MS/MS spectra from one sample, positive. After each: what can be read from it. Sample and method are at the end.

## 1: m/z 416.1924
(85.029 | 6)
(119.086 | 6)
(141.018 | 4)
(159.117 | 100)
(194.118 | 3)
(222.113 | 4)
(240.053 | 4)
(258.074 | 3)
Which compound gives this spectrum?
Fragment formulas: 159.117 C12H15+, 119.086 C9H11+, 85.029 C4H5O2+. Ion C19H30NO9+, likely [M+NH4]+ of C19H26O9; structure open. Confidence 0.97. Collision energy 40.

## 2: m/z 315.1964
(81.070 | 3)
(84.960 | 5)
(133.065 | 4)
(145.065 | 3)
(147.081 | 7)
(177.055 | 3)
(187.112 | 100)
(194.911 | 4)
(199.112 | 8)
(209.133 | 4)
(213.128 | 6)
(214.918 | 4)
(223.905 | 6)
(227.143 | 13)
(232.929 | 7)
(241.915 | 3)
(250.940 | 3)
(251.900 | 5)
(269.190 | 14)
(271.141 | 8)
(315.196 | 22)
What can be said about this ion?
Main product ions: 269.190 C19H25O+, 187.112 C13H15O+. Ion C20H27O3+, likely [M+H]+ of C20H26O3; structure open. Likely class: Prenol lipids. Confidence 0.92. Collision energy 30.
Possible structures for C20H26O3 [M+H]+ (probability): CC(C)c1ccc2c(c1)C(=O)CC1C(C)(C(=O)O)CCCC21C 0.34; CC(C)c1ccc2c(c1)C(=O)CC1C(C)(OC=O)CCCC21C 0.04; other 0.62

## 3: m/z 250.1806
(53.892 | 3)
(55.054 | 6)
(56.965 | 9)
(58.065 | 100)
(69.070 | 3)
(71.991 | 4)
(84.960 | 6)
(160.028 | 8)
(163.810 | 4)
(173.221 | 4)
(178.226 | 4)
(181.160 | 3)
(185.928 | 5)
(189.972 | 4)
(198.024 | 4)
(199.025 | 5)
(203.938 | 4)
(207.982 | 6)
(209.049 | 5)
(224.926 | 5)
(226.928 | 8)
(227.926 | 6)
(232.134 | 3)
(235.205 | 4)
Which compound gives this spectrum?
Ion C15H24NO2+, likely [M+H]+ of C15H23NO2; structure open. Confidence 0.93. Collision energy 40.
Possible structures for C15H23NO2 [M+H]+ (probability): N,O-Desmethyltramadol, CN(C)CC1CCCCC1(O)c1cccc(O)c1 0.43; COc1cccc(C2(O)CCCC2CN(C)C)c1 0.03; other 0.54

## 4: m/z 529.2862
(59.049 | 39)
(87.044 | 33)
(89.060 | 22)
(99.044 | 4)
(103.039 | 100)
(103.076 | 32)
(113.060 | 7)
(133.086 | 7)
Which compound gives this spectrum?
Fragments: 113.060 C6H9O2+, 103.076 C5H11O2+, 103.039 C4H7O3+, 89.060 C4H9O2+, 87.044 C4H7O2+, 59.049 C3H7O+. Composition C23H45O13+; not identified further. Likely class: Carboxylic acids and derivatives. Confidence 0.92. Collision energy 50.

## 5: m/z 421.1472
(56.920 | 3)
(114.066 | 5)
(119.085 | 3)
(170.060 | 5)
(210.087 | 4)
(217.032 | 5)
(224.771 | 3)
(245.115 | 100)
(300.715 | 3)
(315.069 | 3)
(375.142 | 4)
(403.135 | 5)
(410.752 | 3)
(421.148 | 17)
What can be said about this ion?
Ion C19H26NaO9+, likely [M+Na]+ of C19H26O9; structure open. Confidence 0.95. Collision energy 40.

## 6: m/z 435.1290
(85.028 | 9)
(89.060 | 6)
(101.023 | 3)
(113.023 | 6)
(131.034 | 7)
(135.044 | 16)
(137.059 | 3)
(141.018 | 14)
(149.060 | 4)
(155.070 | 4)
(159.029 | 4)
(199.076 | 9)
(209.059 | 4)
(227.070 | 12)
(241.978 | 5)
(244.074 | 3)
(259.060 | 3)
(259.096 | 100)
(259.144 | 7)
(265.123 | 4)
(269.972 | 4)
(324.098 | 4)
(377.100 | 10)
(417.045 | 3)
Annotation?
Ion C21H23O10+, likely [M+H]+ of C21H22O10; structure open. Confidence 0.97. Collision energy 30.
Possible structures for C21H22O10 [M+H]+ (probability): COc1ccc(C=Cc2cc(O)cc(O)c2)cc1OC1OC(C(=O)O)C(O)C(O)C1O 0.10; COc1ccc(C=Cc2cc(O)cc(OC3OC(C(=O)O)C(O)C(O)C3O)c2)cc1O 0.06; other 0.84

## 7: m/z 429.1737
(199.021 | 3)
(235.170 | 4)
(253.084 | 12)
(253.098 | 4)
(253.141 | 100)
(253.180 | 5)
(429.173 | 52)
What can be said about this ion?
Fragment formulas: 253.180 C15H25O3+, 253.141 C12H22NaO4+. Ion C18H30NaO10+, likely [M+Na]+ of C18H30O10; structure open. Confidence 0.96. Collision energy 15.

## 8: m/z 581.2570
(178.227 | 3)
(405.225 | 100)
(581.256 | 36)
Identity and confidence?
Composition C27H42NaO12+; not identified further. Another ion of the same compound would help confirm this. Confidence 0.92. Collision energy 20.

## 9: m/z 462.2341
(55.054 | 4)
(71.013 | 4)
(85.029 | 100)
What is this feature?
Ion formula probably C21H36NO10+. Confidence 0.77. Collision energy 50.

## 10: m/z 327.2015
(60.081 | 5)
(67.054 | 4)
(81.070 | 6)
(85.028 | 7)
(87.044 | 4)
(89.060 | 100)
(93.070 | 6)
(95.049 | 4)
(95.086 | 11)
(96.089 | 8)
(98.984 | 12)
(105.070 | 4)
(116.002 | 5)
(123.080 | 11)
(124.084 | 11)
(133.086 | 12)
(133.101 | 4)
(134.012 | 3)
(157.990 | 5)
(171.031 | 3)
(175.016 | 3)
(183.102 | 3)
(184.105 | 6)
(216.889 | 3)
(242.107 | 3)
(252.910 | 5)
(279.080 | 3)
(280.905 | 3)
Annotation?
C14H30O8, seen as [M+H]+; assigned to heptaethylene glycol, OCCOCCOCCOCCOCCOCCOCCO. Likely class: Organooxygen compounds. Confidence 1.00. Collision energy 40.
Possible structures for C14H30O8 [M+H]+ (probability): heptaethylene glycol, OCCOCCOCCOCCOCCOCCOCCO 1.00; other 0.00

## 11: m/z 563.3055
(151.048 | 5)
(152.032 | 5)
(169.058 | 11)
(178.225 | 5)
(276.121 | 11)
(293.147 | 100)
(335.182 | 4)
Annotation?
Composition C26H44N4NaO8+; not identified further. Likely class: Carboxylic acids and derivatives. Confidence 0.99. Collision energy 40.

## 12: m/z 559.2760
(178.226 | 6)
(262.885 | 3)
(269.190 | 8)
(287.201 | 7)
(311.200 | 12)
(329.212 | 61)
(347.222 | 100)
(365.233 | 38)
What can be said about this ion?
Composition C27H43O12+; not identified further. Likely class: Steroids and steroid derivatives. Confidence 0.94. Collision energy 20.

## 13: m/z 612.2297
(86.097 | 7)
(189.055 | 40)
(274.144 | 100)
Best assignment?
Composition C28H38NO14+; not identified further. Confidence 1.00. Collision energy 40.

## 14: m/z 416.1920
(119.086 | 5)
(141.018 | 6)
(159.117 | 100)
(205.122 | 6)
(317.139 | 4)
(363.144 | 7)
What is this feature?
Ion C19H30NO9+, likely [M+NH4]+ of C19H26O9; structure open. Confidence 0.97. Collision energy 30.

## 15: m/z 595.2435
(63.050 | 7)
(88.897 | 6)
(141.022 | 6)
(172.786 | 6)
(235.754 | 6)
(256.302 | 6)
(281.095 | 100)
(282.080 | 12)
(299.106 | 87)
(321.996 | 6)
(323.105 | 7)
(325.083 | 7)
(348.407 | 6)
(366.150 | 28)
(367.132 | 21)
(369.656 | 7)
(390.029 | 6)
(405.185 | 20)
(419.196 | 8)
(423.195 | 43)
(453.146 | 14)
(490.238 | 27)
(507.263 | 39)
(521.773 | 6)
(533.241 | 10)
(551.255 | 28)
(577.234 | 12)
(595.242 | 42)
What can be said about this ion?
Formula only (level 4): C28H31FN8O6, [M+H]+. Collision energy 20.

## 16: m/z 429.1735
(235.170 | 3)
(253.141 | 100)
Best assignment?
Ion C18H30NaO10+, likely [M+Na]+ of C18H30O10; structure open. Confidence 0.96. Collision energy 30.

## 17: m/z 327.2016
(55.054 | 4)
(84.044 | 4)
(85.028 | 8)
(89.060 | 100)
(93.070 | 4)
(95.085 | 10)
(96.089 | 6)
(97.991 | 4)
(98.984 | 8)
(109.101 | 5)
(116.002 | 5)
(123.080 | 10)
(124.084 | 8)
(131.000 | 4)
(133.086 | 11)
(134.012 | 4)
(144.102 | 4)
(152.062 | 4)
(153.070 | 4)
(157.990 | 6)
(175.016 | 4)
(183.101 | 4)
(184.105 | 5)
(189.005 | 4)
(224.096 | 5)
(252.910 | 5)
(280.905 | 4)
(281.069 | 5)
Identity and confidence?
Peaks explained: 133.086 C6H13O3+, 123.080 C8H11O+, 95.085 C7H11+, 89.060 C4H9O2+. C14H30O8, seen as [M+H]+; assigned to heptaethylene glycol, OCCOCCOCCOCCOCCOCCOCCO. Likely class: Organooxygen compounds. Confidence 1.00. Collision energy 40.
Possible structures for C14H30O8 [M+H]+ (probability): heptaethylene glycol, OCCOCCOCCOCCOCCOCCOCCO 1.00; other 0.00

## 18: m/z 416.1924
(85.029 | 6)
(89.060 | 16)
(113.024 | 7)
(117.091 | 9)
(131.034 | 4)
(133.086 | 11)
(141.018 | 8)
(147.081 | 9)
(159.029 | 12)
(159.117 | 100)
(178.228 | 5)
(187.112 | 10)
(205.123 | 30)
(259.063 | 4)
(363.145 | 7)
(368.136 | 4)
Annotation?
Fragment formulas: 205.123 C13H17O2+, 159.117 C12H15+, 89.060 C4H9O2+. Ion C19H30NO9+, likely [M+NH4]+ of C19H26O9; structure open. Confidence 0.97. Collision energy 25.

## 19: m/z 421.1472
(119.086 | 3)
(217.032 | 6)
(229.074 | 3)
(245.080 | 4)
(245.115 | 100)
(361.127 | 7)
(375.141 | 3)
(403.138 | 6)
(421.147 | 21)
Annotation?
Ion C19H26NaO9+, likely [M+Na]+ of C19H26O9; structure open. Confidence 0.96. Collision energy 40.

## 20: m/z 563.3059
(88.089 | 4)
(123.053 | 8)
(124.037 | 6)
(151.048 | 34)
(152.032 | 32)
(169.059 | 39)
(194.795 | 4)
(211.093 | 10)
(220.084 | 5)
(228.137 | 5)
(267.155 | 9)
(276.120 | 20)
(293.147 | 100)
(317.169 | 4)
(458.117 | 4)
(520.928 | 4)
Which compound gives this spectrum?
Peaks explained: 293.147 C13H22N2NaO4+, 267.155 C10H23N2O6+, 211.093 C6H15N2O6+, 169.059 C5H10N2NaO3+, 152.032 C5H7NNaO3+, 151.048 C5H8N2NaO2+. Composition C26H44N4NaO8+; not identified further. Likely class: Carboxylic acids and derivatives. Confidence 0.99. Collision energy 50.

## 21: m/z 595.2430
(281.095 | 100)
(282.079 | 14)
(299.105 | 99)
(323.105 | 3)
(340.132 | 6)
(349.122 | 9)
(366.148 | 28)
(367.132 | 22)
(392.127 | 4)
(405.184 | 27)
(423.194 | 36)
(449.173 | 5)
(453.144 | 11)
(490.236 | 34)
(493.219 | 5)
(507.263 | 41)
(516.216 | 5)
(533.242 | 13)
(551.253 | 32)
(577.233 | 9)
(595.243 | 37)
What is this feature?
Best formula C28H31FN8O6 as [M+H]+; not identified further. Collision energy 20.

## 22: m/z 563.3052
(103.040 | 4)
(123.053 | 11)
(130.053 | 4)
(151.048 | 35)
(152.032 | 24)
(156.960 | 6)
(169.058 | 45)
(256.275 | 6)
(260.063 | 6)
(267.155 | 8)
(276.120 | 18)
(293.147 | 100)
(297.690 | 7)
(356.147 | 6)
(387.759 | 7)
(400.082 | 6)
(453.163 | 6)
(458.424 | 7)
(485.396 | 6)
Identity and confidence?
Composition C26H44N4NaO8+; not identified further. Likely class: Carboxylic acids and derivatives. Confidence 0.99. Collision energy 50.

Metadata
Study organism: Homo sapiens
Study: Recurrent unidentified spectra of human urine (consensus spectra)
